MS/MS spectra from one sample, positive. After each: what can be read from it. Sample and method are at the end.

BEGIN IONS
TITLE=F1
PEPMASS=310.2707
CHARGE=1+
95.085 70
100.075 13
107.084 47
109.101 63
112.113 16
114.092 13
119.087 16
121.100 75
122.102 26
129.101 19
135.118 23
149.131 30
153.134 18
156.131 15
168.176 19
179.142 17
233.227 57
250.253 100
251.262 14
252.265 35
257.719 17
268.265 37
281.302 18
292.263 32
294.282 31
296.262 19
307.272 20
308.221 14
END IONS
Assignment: The ion is C19H36NO2+. Estimated probability 0.97. Eluted at 547 s.

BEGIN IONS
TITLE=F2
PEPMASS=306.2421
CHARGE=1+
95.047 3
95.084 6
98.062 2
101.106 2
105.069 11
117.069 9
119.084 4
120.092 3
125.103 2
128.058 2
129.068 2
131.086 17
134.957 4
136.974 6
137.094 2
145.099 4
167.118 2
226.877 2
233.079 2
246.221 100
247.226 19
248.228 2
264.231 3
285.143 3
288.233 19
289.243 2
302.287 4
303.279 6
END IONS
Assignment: Fragments: 288.233 C19H30NO+, 246.221 C17H28N+, 131.086 C10H11+, 105.069 C8H9+. The ion is C19H32NO2+. Estimated probability 0.98. Eluted at 591 s.

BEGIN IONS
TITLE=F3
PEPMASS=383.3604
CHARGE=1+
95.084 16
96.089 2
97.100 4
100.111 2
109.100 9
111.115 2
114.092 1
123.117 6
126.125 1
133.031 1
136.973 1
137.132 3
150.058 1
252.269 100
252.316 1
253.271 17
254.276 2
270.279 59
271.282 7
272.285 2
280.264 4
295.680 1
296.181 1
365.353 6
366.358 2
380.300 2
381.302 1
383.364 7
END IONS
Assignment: Main product ions: 365.353 C23H45N2O+, 270.279 C17H36NO+, 252.269 C17H34N+, 123.117 C9H15+, 109.100 C8H13+, 95.084 C7H11+. Level 4: C23H46N2O2 | [M+H]+. Eluted at 610 s.

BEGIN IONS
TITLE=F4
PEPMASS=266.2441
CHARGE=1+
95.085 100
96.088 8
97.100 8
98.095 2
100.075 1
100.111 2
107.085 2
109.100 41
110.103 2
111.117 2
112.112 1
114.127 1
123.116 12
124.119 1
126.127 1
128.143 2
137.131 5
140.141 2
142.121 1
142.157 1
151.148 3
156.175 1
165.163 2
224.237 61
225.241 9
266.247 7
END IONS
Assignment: Assigned ions: 224.237 C15H30N+, 109.100 C8H13+, 95.085 C7H11+. The ion is C17H32NO+. Estimated probability 0.99. Eluted at 617 s.

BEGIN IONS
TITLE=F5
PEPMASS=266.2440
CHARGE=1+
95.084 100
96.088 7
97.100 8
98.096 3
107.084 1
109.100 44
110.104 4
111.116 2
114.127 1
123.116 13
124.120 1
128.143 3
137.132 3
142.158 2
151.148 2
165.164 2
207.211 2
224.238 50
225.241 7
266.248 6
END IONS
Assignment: Assigned ions: 224.238 C15H30N+, 123.116 C9H15+, 109.100 C8H13+, 97.100 C7H13+, 95.084 C7H11+. The ion is C17H32NO+. Estimated probability 0.99. Eluted at 633 s.

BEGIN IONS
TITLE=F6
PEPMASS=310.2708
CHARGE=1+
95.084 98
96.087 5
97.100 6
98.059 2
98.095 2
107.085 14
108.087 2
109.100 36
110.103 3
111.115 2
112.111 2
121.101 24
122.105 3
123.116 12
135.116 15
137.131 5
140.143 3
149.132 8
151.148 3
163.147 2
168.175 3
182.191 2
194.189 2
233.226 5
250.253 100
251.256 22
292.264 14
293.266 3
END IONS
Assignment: Fragments: 250.253 C17H32N+, 95.084 C7H11+. Best ion formula, uncertain: C19H36NO2+. Estimated probability 0.73. Eluted at 644 s.

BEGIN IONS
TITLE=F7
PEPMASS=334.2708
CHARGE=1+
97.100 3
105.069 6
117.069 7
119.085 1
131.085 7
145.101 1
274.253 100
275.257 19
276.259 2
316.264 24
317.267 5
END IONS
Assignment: Fragment formulas: 316.264 C21H34NO+, 274.253 C19H32N+, 131.085 C10H11+, 117.069 C9H9+. Likely formula C21H35NO2 ([M+H]+, ion C21H36NO2+). Estimated probability 0.98. Eluted at 654 s.

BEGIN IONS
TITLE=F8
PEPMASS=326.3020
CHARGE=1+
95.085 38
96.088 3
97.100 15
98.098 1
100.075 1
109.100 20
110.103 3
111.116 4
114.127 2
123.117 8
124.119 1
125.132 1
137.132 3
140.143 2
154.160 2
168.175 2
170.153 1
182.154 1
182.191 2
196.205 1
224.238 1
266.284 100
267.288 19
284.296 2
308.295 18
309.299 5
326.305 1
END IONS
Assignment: Fragment formulas: 266.284 C18H36N+, 109.100 C8H13+, 95.085 C7H11+. Best ion formula, uncertain: C20H40NO2+. Estimated probability 0.79. Eluted at 732 s.

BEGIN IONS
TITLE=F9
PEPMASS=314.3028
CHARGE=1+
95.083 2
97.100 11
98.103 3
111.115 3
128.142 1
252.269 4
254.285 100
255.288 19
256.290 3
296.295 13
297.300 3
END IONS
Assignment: Fragments: 296.295 C19H38NO+, 254.285 C17H36N+, 97.100 C7H13+. Likely formula C19H39NO2 ([M+H]+, ion C19H40NO2+). Estimated probability 0.99. Eluted at 742 s.
Candidates for C19H39NO2 [M+H]+, with the chance of each: CCCCCCCCCCCCCCC(O)C(C)NC(C)=O (in silico) (10%); none of these (90%)

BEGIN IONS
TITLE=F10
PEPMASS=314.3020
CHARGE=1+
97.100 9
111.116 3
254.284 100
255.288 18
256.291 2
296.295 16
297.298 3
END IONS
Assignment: Fragment formulas: 296.295 C19H38NO+, 254.284 C17H36N+, 97.100 C7H13+. Likely formula C19H39NO2 ([M+H]+, ion C19H40NO2+). Class: Carboxylic acids and derivatives. Estimated probability 0.99. Eluted at 745 s.
Candidates for C19H39NO2 [M+H]+, with the chance of each: CCCCCCCCCCCCCCC(O)C(C)NC(C)=O (in silico) (10%); none of these (90%)

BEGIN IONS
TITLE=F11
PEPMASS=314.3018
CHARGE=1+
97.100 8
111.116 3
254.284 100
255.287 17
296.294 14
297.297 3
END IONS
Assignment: Main product ions: 296.294 C19H38NO+, 254.284 C17H36N+, 97.100 C7H13+. Likely formula C19H39NO2 ([M+H]+, ion C19H40NO2+). Estimated probability 0.99. Eluted at 748 s.
Candidates for C19H39NO2 [M+H]+, with the chance of each: CCCCCCCCCCCCCCC(O)C(C)NC(C)=O (in silico) (10%); none of these (90%)

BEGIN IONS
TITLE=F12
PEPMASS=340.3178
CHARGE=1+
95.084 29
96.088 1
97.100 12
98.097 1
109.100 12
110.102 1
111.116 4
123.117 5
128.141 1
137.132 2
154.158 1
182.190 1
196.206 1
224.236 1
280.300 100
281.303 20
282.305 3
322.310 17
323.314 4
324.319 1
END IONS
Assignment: Fragment formulas: 322.310 C21H40NO+, 280.300 C19H38N+, 97.100 C7H13+, 95.084 C7H11+. Likely formula C21H41NO2 ([M+H]+, ion C21H42NO2+). Estimated probability 0.97. Eluted at 755 s.

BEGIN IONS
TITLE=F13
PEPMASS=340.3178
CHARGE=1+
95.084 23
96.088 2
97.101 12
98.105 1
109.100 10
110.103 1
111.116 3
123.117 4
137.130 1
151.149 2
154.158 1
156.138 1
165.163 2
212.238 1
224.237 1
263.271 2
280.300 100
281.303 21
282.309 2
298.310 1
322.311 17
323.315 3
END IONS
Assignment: Fragment formulas: 322.311 C21H40NO+, 280.300 C19H38N+, 97.101 C7H13+, 95.084 C7H11+. Likely formula C21H41NO2 ([M+H]+, ion C21H42NO2+). Estimated probability 0.97. Eluted at 758 s.

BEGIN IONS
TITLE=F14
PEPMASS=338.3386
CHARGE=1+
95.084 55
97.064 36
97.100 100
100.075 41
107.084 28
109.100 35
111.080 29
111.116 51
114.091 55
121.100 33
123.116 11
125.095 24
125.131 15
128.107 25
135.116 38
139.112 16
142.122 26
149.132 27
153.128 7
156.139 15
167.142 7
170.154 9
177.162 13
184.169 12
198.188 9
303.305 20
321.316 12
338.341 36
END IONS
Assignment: Fragments: 114.091 C6H12NO+, 97.100 C7H13+, 95.084 C7H11+. Level 3: C22H43NO | [M+H]+ | FA 22:1 amide or isomer. Eluted at 871 s.

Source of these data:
Organism or sample type: Photorhabdus or Xenorhabdus
MS platform: impact
Preparation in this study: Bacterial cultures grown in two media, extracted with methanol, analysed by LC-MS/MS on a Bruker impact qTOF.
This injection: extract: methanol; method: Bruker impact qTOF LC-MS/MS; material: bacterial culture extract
Dataset: PhotoXeno Thai screen
